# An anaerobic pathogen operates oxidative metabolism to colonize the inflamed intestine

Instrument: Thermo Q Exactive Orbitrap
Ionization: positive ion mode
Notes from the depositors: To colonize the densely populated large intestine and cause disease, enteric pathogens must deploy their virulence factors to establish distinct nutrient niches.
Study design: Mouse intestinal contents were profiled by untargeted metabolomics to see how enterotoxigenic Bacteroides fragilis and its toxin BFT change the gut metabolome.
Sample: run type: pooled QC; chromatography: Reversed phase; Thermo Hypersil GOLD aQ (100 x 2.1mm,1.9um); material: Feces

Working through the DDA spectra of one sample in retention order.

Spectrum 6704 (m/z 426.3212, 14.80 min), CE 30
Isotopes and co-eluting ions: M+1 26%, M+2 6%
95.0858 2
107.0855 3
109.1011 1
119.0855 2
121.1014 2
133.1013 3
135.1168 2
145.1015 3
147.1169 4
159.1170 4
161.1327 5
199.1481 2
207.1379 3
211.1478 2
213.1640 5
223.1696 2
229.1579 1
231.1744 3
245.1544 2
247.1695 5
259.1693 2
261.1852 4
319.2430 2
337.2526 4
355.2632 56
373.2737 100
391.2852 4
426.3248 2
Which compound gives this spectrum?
Neutral formula C24H40O5 ([M+NH4]+); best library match cholic acid, SMILES CC(CCC(=O)O)C1CCC2C3C(O)CC4CC(O)CCC4(C)C3CC(O)C12C.
Fragment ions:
- m/z 95.0858 C7H11+
- m/z 107.0855 C8H11+
- m/z 135.1168 C10H15+
- m/z 145.1015 C11H13+
- m/z 147.1169 C11H15+
- m/z 159.1170 C12H15+
- m/z 161.1327 C12H17+
- m/z 199.1481 C15H19+
- m/z 211.1478 C16H19+
- m/z 213.1640 C16H21+
- m/z 337.2526 C24H33O+ (H11NO4 lost)
- m/z 355.2632 C24H35O2+ (H9NO3 lost)
- m/z 373.2737 C24H37O3+ (2 H2O + NH3 lost)
- m/z 391.2852 C24H39O4+ (H2O + NH3 lost)
- m/z 426.3248 precursor

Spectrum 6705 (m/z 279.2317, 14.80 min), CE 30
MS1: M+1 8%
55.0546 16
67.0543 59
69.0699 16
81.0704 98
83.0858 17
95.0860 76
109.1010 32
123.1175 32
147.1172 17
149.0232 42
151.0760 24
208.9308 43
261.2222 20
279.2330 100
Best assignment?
Ion formula C18H31O2+; adduct and structure open.
Fragment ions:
- m/z 55.0546 C4H7+
- m/z 67.0543 C5H7+
- m/z 69.0699 C5H9+
- m/z 81.0704 C6H9+ (C12H22O2 lost)
- m/z 83.0858 C6H11+ (C12H20O2 lost)
- m/z 95.0860 C7H11+ (C11H20O2 lost)
- m/z 109.1010 C8H13+ (C10H18O2 lost)
- m/z 123.1175 C9H15+ (C9H16O2 lost)
- m/z 147.1172 C11H15+ (C7H16O2 lost)
- m/z 151.0760 C9H11O2+ (C9H20 lost)
- m/z 261.2222 C18H29O+ (H2O lost)
- m/z 279.2330 precursor

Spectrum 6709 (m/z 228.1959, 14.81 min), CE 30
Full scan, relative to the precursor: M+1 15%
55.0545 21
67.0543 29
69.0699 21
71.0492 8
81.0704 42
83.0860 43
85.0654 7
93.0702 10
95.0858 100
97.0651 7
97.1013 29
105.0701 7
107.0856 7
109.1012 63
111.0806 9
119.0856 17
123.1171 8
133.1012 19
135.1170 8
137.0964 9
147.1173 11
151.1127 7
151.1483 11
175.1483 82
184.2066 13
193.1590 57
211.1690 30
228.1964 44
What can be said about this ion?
Ion formula C13H26NO2+; adduct and structure open.
Fragment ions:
- m/z 55.0545 C4H7+ (C9H19NO2 lost)
- m/z 67.0543 C5H7+ (C8H19NO2 lost)
- m/z 69.0699 C5H9+ (C8H17NO2 lost)
- m/z 71.0492 C4H7O+ (C9H19NO lost)
- m/z 81.0704 C6H9+ (C7H17NO2 lost)
- m/z 83.0860 C6H11+ (C7H15NO2 lost)
- m/z 85.0654 C5H9O+ (C8H17NO lost)
- m/z 93.0702 C7H9+ (C6H17NO2 lost)
- m/z 95.0858 C7H11+ (C6H15NO2 lost)
- m/z 97.0651 C6H9O+ (C7H17NO lost)
- m/z 97.1013 C7H13+ (C6H13NO2 lost)
- m/z 105.0701 C8H9+ (C5H17NO2 lost)
- m/z 107.0856 C8H11+ (C5H15NO2 lost)
- m/z 109.1012 C8H13+ (C5H13NO2 lost)
- m/z 111.0806 C7H11O+ (C6H15NO lost)
- m/z 119.0856 C9H11+ (C4H15NO2 lost)
- m/z 123.1171 C9H15+ (C4H11NO2 lost)
- m/z 133.1012 C10H13+ (C3H13NO2 lost)
- m/z 135.1170 C10H15+ (C3H11NO2 lost)
- m/z 147.1173 C11H15+ (C2H11NO2 lost)
- m/z 151.1127 C10H15O+ (C3H11NO lost)
- m/z 151.1483 C11H19+ (C2H7NO2 lost)
- m/z 175.1483 C13H19+ (2 H2O + NH3 lost)
- m/z 184.2066 C12H26N+ (CO2 lost)
- m/z 193.1590 C13H21O+ (H2O + NH3 lost)
- m/z 211.1690 C13H23O2+ (NH3 lost)
- m/z 228.1964 precursor

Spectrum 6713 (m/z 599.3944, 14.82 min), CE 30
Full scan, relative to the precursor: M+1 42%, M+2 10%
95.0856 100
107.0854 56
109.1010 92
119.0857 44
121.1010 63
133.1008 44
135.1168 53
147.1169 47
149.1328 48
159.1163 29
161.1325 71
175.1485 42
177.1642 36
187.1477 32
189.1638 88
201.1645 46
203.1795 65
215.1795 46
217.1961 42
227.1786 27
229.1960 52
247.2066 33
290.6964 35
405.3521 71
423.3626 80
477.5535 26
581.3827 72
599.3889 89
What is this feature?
C36H54O7, [M+H]+: CC(=O)OCC1(C)C(OC(C)=O)CCC2(C)CC3CCC4C(=CC(=O)C5C(C)(C)C(OC(C)=O)CCC45C)CC3(C)CC21 or an isomer (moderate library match). The spectrum does not separate it from CC(=O)OCC1(C)C(OC(C)=O)CCC2(C)CC3CCC4=C(CC(=O)C5C4(C)CCC(OC(C)=O)C5(C)C)CC3(C)CC21.
Fragment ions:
- m/z 95.0856 C7H11+
- m/z 107.0854 C8H11+
- m/z 109.1010 C8H13+
- m/z 119.0857 C9H11+
- m/z 121.1010 C9H13+
- m/z 133.1008 C10H13+
- m/z 135.1168 C10H15+
- m/z 147.1169 C11H15+
- m/z 149.1328 C11H17+
- m/z 159.1163 C12H15+
- m/z 161.1325 C12H17+
- m/z 175.1485 C13H19+
- m/z 177.1642 C13H21+
- m/z 187.1477 C14H19+
- m/z 189.1638 C14H21+
- m/z 201.1645 C15H21+
- m/z 203.1795 C15H23+
- m/z 215.1795 C16H23+
- m/z 217.1961 C16H25+
- m/z 229.1960 C17H25+
- m/z 247.2066 C17H27O+
- m/z 405.3521 C30H45+ (C6H10O7 lost)
- m/z 423.3626 C30H47O+ (C6H8O6 lost)
- m/z 581.3827 C36H53O6+ (H2O lost)
- m/z 599.3889 precursor

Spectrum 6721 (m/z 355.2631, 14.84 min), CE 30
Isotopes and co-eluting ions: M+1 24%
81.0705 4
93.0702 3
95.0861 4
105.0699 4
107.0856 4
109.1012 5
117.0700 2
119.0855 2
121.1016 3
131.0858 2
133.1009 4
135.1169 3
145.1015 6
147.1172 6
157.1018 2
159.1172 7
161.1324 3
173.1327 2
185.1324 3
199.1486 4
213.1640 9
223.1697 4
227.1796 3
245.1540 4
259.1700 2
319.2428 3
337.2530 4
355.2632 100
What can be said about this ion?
Ion formula C24H35O2+; adduct and structure open.
Fragment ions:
- m/z 81.0705 C6H9+
- m/z 93.0702 C7H9+
- m/z 95.0861 C7H11+
- m/z 105.0699 C8H9+
- m/z 107.0856 C8H11+
- m/z 109.1012 C8H13+
- m/z 117.0700 C9H9+
- m/z 119.0855 C9H11+
- m/z 121.1016 C9H13+
- m/z 131.0858 C10H11+
- m/z 133.1009 C10H13+
- m/z 135.1169 C10H15+
- m/z 145.1015 C11H13+
- m/z 147.1172 C11H15+
- m/z 157.1018 C12H13+ (C12H22O2 lost)
- m/z 159.1172 C12H15+ (C12H20O2 lost)
- m/z 161.1324 C12H17+ (C12H18O2 lost)
- m/z 173.1327 C13H17+ (C11H18O2 lost)
- m/z 185.1324 C14H17+ (C10H18O2 lost)
- m/z 199.1486 C15H19+ (C9H16O2 lost)
- m/z 213.1640 C16H21+ (C8H14O2 lost)
- m/z 223.1697 C14H23O2+ (C10H12 lost)
- m/z 227.1796 C17H23+ (C7H12O2 lost)
- m/z 245.1540 C16H21O2+ (C8H14 lost)
- m/z 259.1700 C17H23O2+ (C7H12 lost)
- m/z 319.2428 C24H31+ (2 H2O lost)
- m/z 337.2530 C24H33O+ (H2O lost)
- m/z 355.2632 precursor

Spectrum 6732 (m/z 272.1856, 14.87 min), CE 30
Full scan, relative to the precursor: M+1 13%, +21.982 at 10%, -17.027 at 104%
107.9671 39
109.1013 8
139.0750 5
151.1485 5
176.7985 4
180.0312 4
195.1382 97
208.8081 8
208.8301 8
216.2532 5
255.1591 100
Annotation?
Ion C14H26NO4+, likely [M+NH4]+ of C14H22O4; structure open.
Fragment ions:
- m/z 109.1013 C8H13+ (C6H13NO4 lost)
- m/z 139.0750 C8H11O2+ (C6H15NO2 lost)
- m/z 151.1485 C11H19+ (C3H7NO4 lost)
- m/z 195.1382 C12H19O2+ (C2H7NO2 lost)
- m/z 255.1591 C14H23O4+ (NH3 lost)

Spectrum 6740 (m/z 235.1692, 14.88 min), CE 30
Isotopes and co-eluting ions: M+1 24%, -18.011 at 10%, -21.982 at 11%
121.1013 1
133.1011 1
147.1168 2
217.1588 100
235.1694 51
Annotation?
Ion formula C15H23O2+; adduct and structure open.
Fragment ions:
- m/z 217.1588 C15H21O+ (H2O lost)
- m/z 235.1694 precursor

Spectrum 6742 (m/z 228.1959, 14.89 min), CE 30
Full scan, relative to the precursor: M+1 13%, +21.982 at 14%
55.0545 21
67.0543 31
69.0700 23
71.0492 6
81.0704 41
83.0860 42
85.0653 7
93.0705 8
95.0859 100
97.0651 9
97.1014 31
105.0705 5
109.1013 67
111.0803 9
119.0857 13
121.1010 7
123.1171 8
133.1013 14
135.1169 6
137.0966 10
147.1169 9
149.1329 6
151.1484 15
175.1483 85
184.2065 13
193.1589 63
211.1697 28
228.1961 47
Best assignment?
Ion formula C13H26NO2+; adduct and structure open. Likely class: Fatty Acyls.
Fragment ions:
- m/z 55.0545 C4H7+ (C9H19NO2 lost)
- m/z 67.0543 C5H7+ (C8H19NO2 lost)
- m/z 69.0700 C5H9+ (C8H17NO2 lost)
- m/z 71.0492 C4H7O+ (C9H19NO lost)
- m/z 81.0704 C6H9+ (C7H17NO2 lost)
- m/z 83.0860 C6H11+ (C7H15NO2 lost)
- m/z 85.0653 C5H9O+ (C8H17NO lost)
- m/z 93.0705 C7H9+ (C6H17NO2 lost)
- m/z 95.0859 C7H11+ (C6H15NO2 lost)
- m/z 97.0651 C6H9O+ (C7H17NO lost)
- m/z 97.1014 C7H13+ (C6H13NO2 lost)
- m/z 105.0705 C8H9+ (C5H17NO2 lost)
- m/z 109.1013 C8H13+ (C5H13NO2 lost)
- m/z 111.0803 C7H11O+ (C6H15NO lost)
- m/z 119.0857 C9H11+ (C4H15NO2 lost)
- m/z 121.1010 C9H13+ (C4H13NO2 lost)
- m/z 123.1171 C9H15+ (C4H11NO2 lost)
- m/z 133.1013 C10H13+ (C3H13NO2 lost)
- m/z 135.1169 C10H15+ (C3H11NO2 lost)
- m/z 147.1169 C11H15+ (C2H11NO2 lost)
- m/z 149.1329 C11H17+ (C2H9NO2 lost)
- m/z 151.1484 C11H19+ (C2H7NO2 lost)
- m/z 175.1483 C13H19+ (2 H2O + NH3 lost)
- m/z 184.2065 C12H26N+ (CO2 lost)
- m/z 193.1589 C13H21O+ (H2O + NH3 lost)
- m/z 211.1697 C13H23O2+ (NH3 lost)
- m/z 228.1961 precursor

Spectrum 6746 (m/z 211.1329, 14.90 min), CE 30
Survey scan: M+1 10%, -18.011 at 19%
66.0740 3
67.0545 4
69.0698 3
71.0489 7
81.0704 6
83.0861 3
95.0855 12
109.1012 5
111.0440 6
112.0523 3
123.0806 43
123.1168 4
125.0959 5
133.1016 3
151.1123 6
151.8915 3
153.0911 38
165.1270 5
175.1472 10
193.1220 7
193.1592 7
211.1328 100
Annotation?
Ion formula C12H19O3+; adduct and structure open.
Fragment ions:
- m/z 67.0545 C5H7+ (C7H12O3 lost)
- m/z 69.0698 C5H9+ (C7H10O3 lost)
- m/z 71.0489 C4H7O+ (C8H12O2 lost)
- m/z 81.0704 C6H9+ (C6H10O3 lost)
- m/z 83.0861 C6H11+ (C6H8O3 lost)
- m/z 95.0855 C7H11+ (C5H8O3 lost)
- m/z 109.1012 C8H13+ (C4H6O3 lost)
- m/z 111.0440 C6H7O2+ (C6H12O lost)
- m/z 123.0806 C8H11O+ (C4H8O2 lost)
- m/z 123.1168 C9H15+ (C3H4O3 lost)
- m/z 125.0959 C8H13O+ (C4H6O2 lost)
- m/z 133.1016 C10H13+ (C2H6O3 lost)
- m/z 151.1123 C10H15O+ (C2H4O2 lost)
- m/z 153.0911 C9H13O2+ (C3H6O lost)
- m/z 165.1270 C11H17O+ (CH2O2 lost)
- m/z 193.1220 C12H17O2+ (H2O lost)
- m/z 211.1328 precursor

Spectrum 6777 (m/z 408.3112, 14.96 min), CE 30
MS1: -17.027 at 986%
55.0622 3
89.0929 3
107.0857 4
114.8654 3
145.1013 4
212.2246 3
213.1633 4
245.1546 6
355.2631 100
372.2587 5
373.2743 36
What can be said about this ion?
Ion formula C24H42NO4+; adduct and structure open.
Fragment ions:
- m/z 145.1013 C11H13+
- m/z 213.1633 C16H21+ (C8H21NO4 lost)
- m/z 355.2631 C24H35O2+ (2 H2O + NH3 lost)
- m/z 373.2743 C24H37O3+ (H2O + NH3 lost)
Ranked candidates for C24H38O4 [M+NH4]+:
- 0.19 Apocholic acid, CC(CCC(=O)O)C1CCC2=C3CCC4CC(O)CCC4(C)C3CC(O)C21C
- 0.07 7alpha-hydroxy-3-oxo-5beta-cholan-24-oate, CC(CCC(=O)O)C1CCC2C3C(O)CC4CC(=O)CCC4(C)C3CCC12C
- 0.74 other

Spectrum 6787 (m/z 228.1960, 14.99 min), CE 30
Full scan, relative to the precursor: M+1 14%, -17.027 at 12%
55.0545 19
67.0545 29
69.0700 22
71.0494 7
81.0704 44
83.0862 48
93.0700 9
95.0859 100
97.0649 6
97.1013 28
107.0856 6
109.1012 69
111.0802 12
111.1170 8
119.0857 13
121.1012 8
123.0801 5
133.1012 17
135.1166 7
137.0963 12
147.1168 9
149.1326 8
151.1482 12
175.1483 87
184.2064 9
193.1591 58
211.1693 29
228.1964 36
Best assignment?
Ion formula C13H26NO2+; adduct and structure open. Likely class: Fatty Acyls.
Fragment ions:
- m/z 55.0545 C4H7+ (C9H19NO2 lost)
- m/z 67.0545 C5H7+ (C8H19NO2 lost)
- m/z 69.0700 C5H9+ (C8H17NO2 lost)
- m/z 71.0494 C4H7O+ (C9H19NO lost)
- m/z 81.0704 C6H9+ (C7H17NO2 lost)
- m/z 83.0862 C6H11+ (C7H15NO2 lost)
- m/z 93.0700 C7H9+ (C6H17NO2 lost)
- m/z 95.0859 C7H11+ (C6H15NO2 lost)
- m/z 97.0649 C6H9O+ (C7H17NO lost)
- m/z 97.1013 C7H13+ (C6H13NO2 lost)
- m/z 107.0856 C8H11+ (C5H15NO2 lost)
- m/z 109.1012 C8H13+ (C5H13NO2 lost)
- m/z 111.0802 C7H11O+ (C6H15NO lost)
- m/z 111.1170 C8H15+ (C5H11NO2 lost)
- m/z 119.0857 C9H11+ (C4H15NO2 lost)
- m/z 121.1012 C9H13+ (C4H13NO2 lost)
- m/z 123.0801 C8H11O+ (C5H15NO lost)
- m/z 133.1012 C10H13+ (C3H13NO2 lost)
- m/z 135.1166 C10H15+ (C3H11NO2 lost)
- m/z 147.1168 C11H15+ (C2H11NO2 lost)
- m/z 149.1326 C11H17+ (C2H9NO2 lost)
- m/z 151.1482 C11H19+ (C2H7NO2 lost)
- m/z 175.1483 C13H19+ (2 H2O + NH3 lost)
- m/z 184.2064 C12H26N+ (CO2 lost)
- m/z 193.1591 C13H21O+ (H2O + NH3 lost)
- m/z 211.1693 C13H23O2+ (NH3 lost)
- m/z 228.1964 precursor

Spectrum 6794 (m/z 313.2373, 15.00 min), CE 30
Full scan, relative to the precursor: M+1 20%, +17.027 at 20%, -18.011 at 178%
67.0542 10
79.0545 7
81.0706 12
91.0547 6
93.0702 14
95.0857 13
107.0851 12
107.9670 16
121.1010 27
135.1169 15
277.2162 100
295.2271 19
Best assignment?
Ion formula C18H33O4+; adduct and structure open.
Fragment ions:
- m/z 67.0542 C5H7+
- m/z 79.0545 C6H7+
- m/z 81.0706 C6H9+
- m/z 91.0547 C7H7+
- m/z 93.0702 C7H9+
- m/z 95.0857 C7H11+
- m/z 107.0851 C8H11+
- m/z 121.1010 C9H13+ (C9H20O4 lost)
- m/z 135.1169 C10H15+ (C8H18O4 lost)
- m/z 277.2162 C18H29O2+ (2 H2O lost)
- m/z 295.2271 C18H31O3+ (H2O lost)

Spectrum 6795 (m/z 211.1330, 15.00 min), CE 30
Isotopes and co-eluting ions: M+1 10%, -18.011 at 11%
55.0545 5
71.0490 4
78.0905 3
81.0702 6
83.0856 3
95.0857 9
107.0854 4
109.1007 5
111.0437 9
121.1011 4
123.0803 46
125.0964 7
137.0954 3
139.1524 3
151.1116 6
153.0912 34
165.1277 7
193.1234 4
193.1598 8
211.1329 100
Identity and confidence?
Ion formula C12H19O3+; adduct and structure open.
Fragment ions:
- m/z 55.0545 C4H7+ (C8H12O3 lost)
- m/z 71.0490 C4H7O+ (C8H12O2 lost)
- m/z 81.0702 C6H9+ (C6H10O3 lost)
- m/z 83.0856 C6H11+ (C6H8O3 lost)
- m/z 95.0857 C7H11+ (C5H8O3 lost)
- m/z 107.0854 C8H11+ (C4H8O3 lost)
- m/z 109.1007 C8H13+ (C4H6O3 lost)
- m/z 111.0437 C6H7O2+ (C6H12O lost)
- m/z 121.1011 C9H13+ (C3H6O3 lost)
- m/z 123.0803 C8H11O+ (C4H8O2 lost)
- m/z 125.0964 C8H13O+ (C4H6O2 lost)
- m/z 137.0954 C9H13O+ (C3H6O2 lost)
- m/z 151.1116 C10H15O+ (C2H4O2 lost)
- m/z 153.0912 C9H13O2+ (C3H6O lost)
- m/z 165.1277 C11H17O+ (CH2O2 lost)
- m/z 193.1234 C12H17O2+ (H2O lost)
- m/z 211.1329 precursor

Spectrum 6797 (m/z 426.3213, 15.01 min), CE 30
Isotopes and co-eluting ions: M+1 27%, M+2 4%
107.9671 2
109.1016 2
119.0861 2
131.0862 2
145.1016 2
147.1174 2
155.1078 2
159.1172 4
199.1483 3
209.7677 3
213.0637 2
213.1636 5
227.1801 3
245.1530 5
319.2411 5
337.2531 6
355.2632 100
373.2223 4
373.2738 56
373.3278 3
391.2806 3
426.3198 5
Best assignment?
cholic acid, C24H40O5, [M+NH4]+, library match (level 2). SMILES CC(CCC(=O)O)C1CCC2C3C(O)CC4CC(O)CCC4(C)C3CC(O)C12C.
Fragment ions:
- m/z 145.1016 C11H13+
- m/z 147.1174 C11H15+
- m/z 159.1172 C12H15+
- m/z 199.1483 C15H19+
- m/z 213.1636 C16H21+
- m/z 227.1801 C17H23+ (C7H21NO5 lost)
- m/z 337.2531 C24H33O+ (H11NO4 lost)
- m/z 355.2632 C24H35O2+ (H9NO3 lost)
- m/z 373.2738 C24H37O3+ (2 H2O + NH3 lost)
- m/z 426.3198 precursor

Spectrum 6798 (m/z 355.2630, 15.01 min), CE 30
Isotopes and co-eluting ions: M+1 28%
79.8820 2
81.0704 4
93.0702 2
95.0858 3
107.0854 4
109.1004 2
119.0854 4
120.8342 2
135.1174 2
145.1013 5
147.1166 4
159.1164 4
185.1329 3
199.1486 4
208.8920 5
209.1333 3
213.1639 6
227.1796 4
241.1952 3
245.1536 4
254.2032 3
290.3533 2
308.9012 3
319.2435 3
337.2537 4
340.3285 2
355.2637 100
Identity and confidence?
Ion formula C24H35O2+; adduct and structure open. Possibly formed in the source.
Fragment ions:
- m/z 81.0704 C6H9+
- m/z 93.0702 C7H9+
- m/z 95.0858 C7H11+
- m/z 107.0854 C8H11+
- m/z 109.1004 C8H13+
- m/z 119.0854 C9H11+
- m/z 135.1174 C10H15+
- m/z 145.1013 C11H13+
- m/z 147.1166 C11H15+
- m/z 159.1164 C12H15+ (C12H20O2 lost)
- m/z 185.1329 C14H17+ (C10H18O2 lost)
- m/z 199.1486 C15H19+ (C9H16O2 lost)
- m/z 209.1333 C16H17+ (C8H18O2 lost)
- m/z 213.1639 C16H21+ (C8H14O2 lost)
- m/z 227.1796 C17H23+ (C7H12O2 lost)
- m/z 241.1952 C18H25+ (C6H10O2 lost)
- m/z 245.1536 C16H21O2+ (C8H14 lost)
- m/z 254.2032 C19H26+•
- m/z 337.2537 C24H33O+ (H2O lost)
- m/z 355.2637 precursor

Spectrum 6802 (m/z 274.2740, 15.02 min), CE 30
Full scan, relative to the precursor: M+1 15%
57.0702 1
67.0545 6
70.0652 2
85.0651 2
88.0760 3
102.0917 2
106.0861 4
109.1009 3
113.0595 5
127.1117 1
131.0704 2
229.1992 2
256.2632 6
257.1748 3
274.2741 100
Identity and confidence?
Ion formula C16H36NO2+; adduct and structure open.
Fragment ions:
- m/z 57.0702 C4H9+
- m/z 67.0545 C5H7+
- m/z 85.0651 C5H9O+ (C11H27NO lost)
- m/z 109.1009 C8H13+ (C8H23NO2 lost)
- m/z 127.1117 C8H15O+ (C8H21NO lost)
- m/z 256.2632 C16H34NO+ (H2O lost)
- m/z 274.2741 precursor

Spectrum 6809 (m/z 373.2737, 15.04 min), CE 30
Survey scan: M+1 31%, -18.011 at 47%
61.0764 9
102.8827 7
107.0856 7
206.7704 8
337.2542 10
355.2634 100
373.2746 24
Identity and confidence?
Ion formula C24H37O3+; adduct and structure open. Possibly formed in the source.
Fragment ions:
- m/z 107.0856 C8H11+
- m/z 355.2634 C24H35O2+ (H2O lost)
- m/z 373.2746 precursor

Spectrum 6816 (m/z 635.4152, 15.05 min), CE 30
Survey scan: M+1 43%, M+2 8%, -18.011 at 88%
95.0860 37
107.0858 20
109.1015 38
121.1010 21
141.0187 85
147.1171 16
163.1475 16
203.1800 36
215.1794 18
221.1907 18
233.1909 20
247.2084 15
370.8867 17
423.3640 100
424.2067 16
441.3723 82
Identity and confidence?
Ion formula C36H59O9+; adduct and structure open.
Fragment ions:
- m/z 95.0860 C7H11+
- m/z 107.0858 C8H11+
- m/z 109.1015 C8H13+
- m/z 121.1010 C9H13+
- m/z 141.0187 C6H5O4+
- m/z 147.1171 C11H15+
- m/z 163.1475 C12H19+
- m/z 203.1800 C15H23+
- m/z 215.1794 C16H23+
- m/z 221.1907 C15H25O+
- m/z 233.1909 C16H25O+
- m/z 423.3640 C30H47O+
- m/z 441.3723 C30H49O2+ (C6H10O7 lost)
Ranked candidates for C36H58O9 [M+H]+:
- 0.19 soyasapogenol B 3-O-beta-glucuronide, CC1(C)CC(O)C2(C)CCC3(C)C(=CCC4C5(C)CCC(OC6OC(C(=O)O)C(O)C(O)C6O)C(C)(CO)C5CCC43C)C2C1
- 0.81 other

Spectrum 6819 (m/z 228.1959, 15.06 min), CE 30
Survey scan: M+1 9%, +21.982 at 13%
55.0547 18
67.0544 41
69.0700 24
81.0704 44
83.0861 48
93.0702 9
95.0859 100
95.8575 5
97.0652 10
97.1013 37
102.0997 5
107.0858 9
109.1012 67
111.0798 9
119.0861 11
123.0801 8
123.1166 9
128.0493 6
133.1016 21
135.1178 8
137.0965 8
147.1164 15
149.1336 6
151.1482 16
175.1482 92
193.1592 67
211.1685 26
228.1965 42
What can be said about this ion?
Ion formula C13H26NO2+; adduct and structure open.
Fragment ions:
- m/z 55.0547 C4H7+ (C9H19NO2 lost)
- m/z 67.0544 C5H7+ (C8H19NO2 lost)
- m/z 69.0700 C5H9+ (C8H17NO2 lost)
- m/z 81.0704 C6H9+ (C7H17NO2 lost)
- m/z 83.0861 C6H11+ (C7H15NO2 lost)
- m/z 93.0702 C7H9+ (C6H17NO2 lost)
- m/z 95.0859 C7H11+ (C6H15NO2 lost)
- m/z 97.0652 C6H9O+ (C7H17NO lost)
- m/z 97.1013 C7H13+ (C6H13NO2 lost)
- m/z 107.0858 C8H11+ (C5H15NO2 lost)
- m/z 109.1012 C8H13+ (C5H13NO2 lost)
- m/z 111.0798 C7H11O+ (C6H15NO lost)
- m/z 119.0861 C9H11+ (C4H15NO2 lost)
- m/z 123.0801 C8H11O+ (C5H15NO lost)
- m/z 123.1166 C9H15+ (C4H11NO2 lost)
- m/z 133.1016 C10H13+ (C3H13NO2 lost)
- m/z 135.1178 C10H15+ (C3H11NO2 lost)
- m/z 147.1164 C11H15+ (C2H11NO2 lost)
- m/z 149.1336 C11H17+ (C2H9NO2 lost)
- m/z 151.1482 C11H19+ (C2H7NO2 lost)
- m/z 175.1482 C13H19+ (2 H2O + NH3 lost)
- m/z 193.1592 C13H21O+ (H2O + NH3 lost)
- m/z 211.1685 C13H23O2+ (NH3 lost)
- m/z 228.1965 precursor

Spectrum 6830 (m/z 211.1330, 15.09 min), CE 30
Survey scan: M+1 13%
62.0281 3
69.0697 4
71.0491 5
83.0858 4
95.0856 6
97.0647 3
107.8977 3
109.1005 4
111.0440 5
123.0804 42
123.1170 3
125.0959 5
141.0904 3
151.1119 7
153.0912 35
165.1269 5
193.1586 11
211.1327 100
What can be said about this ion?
Ion formula C12H19O3+; adduct and structure open.
Fragment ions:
- m/z 69.0697 C5H9+ (C7H10O3 lost)
- m/z 71.0491 C4H7O+ (C8H12O2 lost)
- m/z 83.0858 C6H11+ (C6H8O3 lost)
- m/z 95.0856 C7H11+ (C5H8O3 lost)
- m/z 97.0647 C6H9O+ (C6H10O2 lost)
- m/z 109.1005 C8H13+ (C4H6O3 lost)
- m/z 111.0440 C6H7O2+ (C6H12O lost)
- m/z 123.0804 C8H11O+ (C4H8O2 lost)
- m/z 123.1170 C9H15+ (C3H4O3 lost)
- m/z 125.0959 C8H13O+ (C4H6O2 lost)
- m/z 141.0904 C8H13O2+ (C4H6O lost)
- m/z 151.1119 C10H15O+ (C2H4O2 lost)
- m/z 153.0912 C9H13O2+ (C3H6O lost)
- m/z 165.1269 C11H17O+ (CH2O2 lost)
- m/z 211.1327 precursor
